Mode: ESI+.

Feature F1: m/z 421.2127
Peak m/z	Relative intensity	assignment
163.0393	100	C9H7O3+
149.0135	57
131.0011	39
150.0582	36	C5H12NO2S+
187.1435	35
207.0795	27
86.0962	19	C5H12N+
167.0230	18
159.0766	16	C6H11N2O3+
197.1315	13
135.0436	12	C8H7O2+
142.1232	12	C8H16NO+
164.0444	10
104.0517	10
273.0287	9
308.1230	9
131.0821	8	C5H11N2O2+
152.1067	8	C9H14NO+
141.0657	7	C6H9N2O2+
170.9972	7
255.0155	7
113.0715	7	C5H9N2O+
143.0027	7
215.1399	6	C10H19N2O3+
169.1354	6
185.0147	5
274.0858	5	C10H16N3O4S+
112.9896	5	CH5O4S+
Ion C17H33N4O6S+, likely [M+H]+ of C17H32N4O6S; structure open. Class: Polypeptides. Retention time: 2.2 min.

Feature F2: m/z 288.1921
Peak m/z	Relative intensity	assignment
129.1022	100	C6H13N2O+
72.0824	32
143.1176	16	C7H15N2O+
86.0970	14	C5H12N+
158.0820	11	C7H12NO3+
130.1030	8
152.0704	7	C8H10NO2+
177.0083	6
231.1704	6	C11H23N2O3+
131.0014	5
157.0989	5
163.0379	5
Ion C13H26N3O4+, likely [M+H]+ of C13H25N3O4; structure open. Class: Carboxylic acids and derivatives. Retention time: 2.4 min.
Ranked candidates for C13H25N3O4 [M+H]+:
Gly-Val-Leu, CC(C)CC(NC(=O)C(NC(=O)CN)C(C)C)C(=O)O, p=32%
Gly-Val-Ile, CCC(C)C(NC(=O)C(NC(=O)CN)C(C)C)C(=O)O, p=7%
none of these, p=61%

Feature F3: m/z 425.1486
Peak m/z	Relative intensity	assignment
425.1493	100	C18H25N4O6S+ (precursor)
204.0447	74
156.0118	43	C6H6NO2S+
238.1079	40	C12H16NO4+
149.0117	36
124.0878	28	C6H10N3+
302.0695	27	C12H16NO6S+
131.0023	23
108.0461	18
129.0547	18	C6H9O3+
122.0598	17	C7H8NO+
186.0333	14	C6H8N3O2S+
167.0233	12
85.0288	12	C4H5O2+
279.0905	11
147.0661	10
205.0467	9
239.1135	9
92.0500	8	C6H6N+
147.0446	7	C9H7O2+
165.0520	7
125.0919	6
303.0736	6
240.1240	6	C12H18NO4+
121.0518	6	C5H5N4+
148.0741	6
213.1256	5
254.0959	5	C11H16N3O2S+
Ion C18H25N4O6S+, likely [M+H]+ of C18H24N4O6S; structure open. Retention time: 2.5 min.
Ranked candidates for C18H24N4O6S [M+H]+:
Cc1cc(C)nc(NS(=O)(=O)c2ccc(NC3OC(C)C(O)C(O)C3O)cc2)n1 (in silico), p=22%
none of these, p=78%

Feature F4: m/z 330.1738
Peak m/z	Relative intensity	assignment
191.1431	100	C13H19O+
241.1255	64	C13H21O2S+
167.1068	60	C10H15O2+
121.1013	45	C9H13+
173.1325	41	C13H17+
209.1540	33	C13H21O2+
125.0966	28	C8H13O+
135.0808	23	C9H11O+
149.0958	19	C10H13O+
107.0856	13	C8H11+
149.1330	12	C11H17+
242.1282	11
153.0917	11	C9H13O2+
192.1467	11
93.0702	11	C7H9+
135.1175	11	C10H15+
163.1480	10	C12H19+
197.0987	10
147.1163	9	C11H15+
123.1165	9	C9H15+
131.0849	9	C10H11+
145.1019	8	C11H13+
168.1124	8
165.1269	7	C11H17O+
69.0342	7	C4H5O+
123.0807	7	C8H11O+
133.0999	7
174.1385	7
Composition C16H28NO4S+; not identified further. Retention time: 2.8 min.

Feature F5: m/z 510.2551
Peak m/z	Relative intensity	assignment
228.0977	100	C9H14N3O4+
171.0764	67	C7H11N2O3+
129.1025	39	C6H13N2O+
246.1089	31	C9H16N3O5+
166.0864	29	C9H12NO2+
317.1829	27	C13H25N4O5+
161.0933	18	C6H13N2O3+
229.1000	16
189.0867	15	C7H13N2O4+
116.0716	15	C5H10NO2+
157.0979	15	C7H13N2O2+
120.0810	12	C8H10N+
265.1548	9	C14H21N2O3+
172.0784	9
321.0366	8
72.0820	8
143.0813	7	C6H11N2O2+
141.0663	7	C6H9N2O2+
299.1696	7
345.1787	7	C14H25N4O6+
220.1124	6	C16H14N+
145.0608	6	C5H9N2O3+
200.1051	6
323.0603	6
339.0482	5
318.1836	4
159.0792	4
202.0754	4
Ion C23H36N5O8+, likely [M+H]+ of C23H35N5O8; structure open. Class: Polypeptides. Retention time: 2.9 min.
Ranked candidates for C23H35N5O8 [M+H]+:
CC(C)C(NC(=O)CNC(=O)C(NC(=O)C(N)CO)C(C)O)C(=O)NC(Cc1ccccc1)C(=O)O (in silico), p=15%
none of these, p=85%

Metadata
Source given for the study: food metagenome
Instrument: maXis
Material: food and beverage
Extract: ethanol
Method: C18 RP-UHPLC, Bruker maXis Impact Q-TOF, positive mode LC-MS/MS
Title: Global Foodomics dataset 3500
MassIVE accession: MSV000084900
